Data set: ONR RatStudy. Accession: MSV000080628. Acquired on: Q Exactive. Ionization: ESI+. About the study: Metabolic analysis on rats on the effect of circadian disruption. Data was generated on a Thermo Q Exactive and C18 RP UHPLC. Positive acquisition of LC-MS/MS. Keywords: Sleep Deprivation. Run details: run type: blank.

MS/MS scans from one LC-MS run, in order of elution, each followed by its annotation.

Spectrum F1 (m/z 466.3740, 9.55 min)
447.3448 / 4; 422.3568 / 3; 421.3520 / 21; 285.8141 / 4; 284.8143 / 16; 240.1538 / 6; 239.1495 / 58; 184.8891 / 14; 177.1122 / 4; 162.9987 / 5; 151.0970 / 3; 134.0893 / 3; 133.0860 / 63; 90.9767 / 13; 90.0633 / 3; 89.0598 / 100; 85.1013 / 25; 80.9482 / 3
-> Likely formula C24H48O7 ([M+NH4]+, ion C24H52NO7+). Class: Carboxylic acids and derivatives. Estimated probability 0.94.
Assigned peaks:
  421.3520 C23H49O6+ (loss of CH3NO)
  239.1495 C10H23O6+
  85.1013 C6H13+

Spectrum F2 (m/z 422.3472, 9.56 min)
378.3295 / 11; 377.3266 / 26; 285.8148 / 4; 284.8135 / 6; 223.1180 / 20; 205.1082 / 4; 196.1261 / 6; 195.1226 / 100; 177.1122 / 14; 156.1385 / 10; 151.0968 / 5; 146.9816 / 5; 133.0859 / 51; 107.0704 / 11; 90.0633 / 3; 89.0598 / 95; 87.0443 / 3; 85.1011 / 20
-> Likely formula C22H44O6 ([M+NH4]+, ion C22H48NO6+). Class: Carboxylic acids and derivatives. Estimated probability 0.93.
Structure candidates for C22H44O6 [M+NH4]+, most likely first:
  CCCCCCCCCCCCCOCCOCCOCCOCCOC=O (in silico) 12%
  none of these 88%
Assigned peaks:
  377.3266 C21H45O5+ (loss of CH3NO)
  223.1180 C9H19O6+
  205.1082 C9H17O5+
  195.1226 C8H19O5+
  156.1385 C9H18NO+
  151.0968 C6H15O4+
  107.0704 C4H11O3+
  85.1011 C6H13+

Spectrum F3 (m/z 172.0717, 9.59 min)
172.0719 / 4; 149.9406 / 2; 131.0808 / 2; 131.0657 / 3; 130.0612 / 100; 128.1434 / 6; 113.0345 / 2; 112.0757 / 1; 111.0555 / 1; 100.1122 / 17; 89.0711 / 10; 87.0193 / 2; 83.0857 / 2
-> Likely formula C6H9N3O3 ([M+H]+, ion C6H10N3O3+). Estimated probability 0.92.
Assigned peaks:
  172.0719 C6H10N3O3+ precursor
  130.0612 C4H8N3O2+ (loss of C2H2O)
  89.0711 C3H9N2O+ (loss of C3HNO2)

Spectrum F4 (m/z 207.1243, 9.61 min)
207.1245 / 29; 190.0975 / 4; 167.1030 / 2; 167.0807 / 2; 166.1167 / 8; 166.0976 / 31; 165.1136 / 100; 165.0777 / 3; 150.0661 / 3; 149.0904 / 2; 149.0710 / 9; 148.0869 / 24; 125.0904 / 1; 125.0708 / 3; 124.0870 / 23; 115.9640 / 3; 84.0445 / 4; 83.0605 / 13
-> Ion formula C10H15N4O+; adduct and structure open. Estimated probability 1.00.
Assigned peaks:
  207.1245 C10H15N4O+ precursor
  166.0976 C8H12N3O+ (loss of C2H3N)
  165.1136 C8H13N4+ (loss of C2H2O)
  149.0710 C8H9N2O+ (loss of C2H6N2)
  148.0869 C8H10N3+ (loss of C2H5NO)
  124.0870 C6H10N3+ (loss of C4H5NO)
  83.0605 C4H7N2+

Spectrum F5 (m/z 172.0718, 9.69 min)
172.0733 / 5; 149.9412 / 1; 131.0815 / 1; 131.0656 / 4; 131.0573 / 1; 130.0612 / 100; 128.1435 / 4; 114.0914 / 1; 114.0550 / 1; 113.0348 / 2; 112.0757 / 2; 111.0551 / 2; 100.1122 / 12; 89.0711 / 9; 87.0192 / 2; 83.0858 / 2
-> Likely formula C6H9N3O3 ([M+H]+, ion C6H10N3O3+). Estimated probability 0.92.
Assigned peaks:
  172.0733 C6H10N3O3+ precursor
  130.0612 C4H8N3O2+ (loss of C2H2O)
  89.0711 C3H9N2O+ (loss of C3HNO2)

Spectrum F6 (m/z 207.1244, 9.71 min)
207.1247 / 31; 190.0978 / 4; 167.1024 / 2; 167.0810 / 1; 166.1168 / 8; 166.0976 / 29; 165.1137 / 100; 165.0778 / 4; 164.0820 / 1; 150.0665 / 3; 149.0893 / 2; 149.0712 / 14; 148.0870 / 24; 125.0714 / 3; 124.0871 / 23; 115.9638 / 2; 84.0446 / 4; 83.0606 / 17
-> Likely formula C10H14N4O ([M+H]+, ion C10H15N4O+). Estimated probability 0.79.
Assigned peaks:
  207.1247 C10H15N4O+ precursor
  190.0978 C10H12N3O+ (loss of NH3)
  166.0976 C8H12N3O+ (loss of C2H3N)
  165.1137 C8H13N4+ (loss of C2H2O)
  149.0712 C8H9N2O+ (loss of C2H6N2)
  148.0870 C8H10N3+ (loss of C2H5NO)
  124.0871 C6H10N3+ (loss of C4H5NO)
  83.0606 C4H7N2+

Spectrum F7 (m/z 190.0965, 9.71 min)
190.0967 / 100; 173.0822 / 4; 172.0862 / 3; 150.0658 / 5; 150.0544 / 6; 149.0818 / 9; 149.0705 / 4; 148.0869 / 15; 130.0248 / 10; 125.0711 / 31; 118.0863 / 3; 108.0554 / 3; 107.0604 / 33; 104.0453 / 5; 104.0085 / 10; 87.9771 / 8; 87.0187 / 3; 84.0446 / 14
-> Ion formula C10H12N3O+; adduct and structure open. Possibly formed in the source. Estimated probability 0.98.
Assigned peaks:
  190.0967 C10H12N3O+ precursor
  172.0862 C10H10N3+ (loss of H2O)
  150.0658 C7H8N3O+ (loss of C3H4)
  149.0705 C8H9N2O+ (loss of C2H3N)
  148.0869 C8H10N3+ (loss of C2H2O)
  125.0711 C6H9N2O+ (loss of C4H3N)
  108.0554 C5H6N3+ (loss of C5H6O)
  107.0604 C6H7N2+ (loss of C4H5NO)
  84.0446 C4H6NO+

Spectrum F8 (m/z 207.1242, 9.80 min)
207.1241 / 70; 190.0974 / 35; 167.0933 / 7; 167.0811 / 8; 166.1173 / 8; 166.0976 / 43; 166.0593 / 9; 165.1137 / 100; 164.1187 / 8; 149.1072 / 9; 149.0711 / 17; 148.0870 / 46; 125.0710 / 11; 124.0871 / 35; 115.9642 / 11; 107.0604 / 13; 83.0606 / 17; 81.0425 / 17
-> Ion formula C10H15N4O+; adduct and structure open. Estimated probability 1.00.
Assigned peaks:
  207.1241 C10H15N4O+ precursor
  190.0974 C10H12N3O+ (loss of NH3)
  167.0933 C7H11N4O+ (loss of C3H4)
  166.0976 C8H12N3O+ (loss of C2H3N)
  165.1137 C8H13N4+ (loss of C2H2O)
  164.1187 C9H14N3+ (loss of HNCO)
  149.1072 C9H13N2+ (loss of CH2N2O)
  149.0711 C8H9N2O+ (loss of C2H6N2)
  148.0870 C8H10N3+ (loss of C2H5NO)
  125.0710 C6H9N2O+ (loss of C4H6N2)
  124.0871 C6H10N3+ (loss of C4H5NO)
  107.0604 C6H7N2+
  83.0606 C4H7N2+
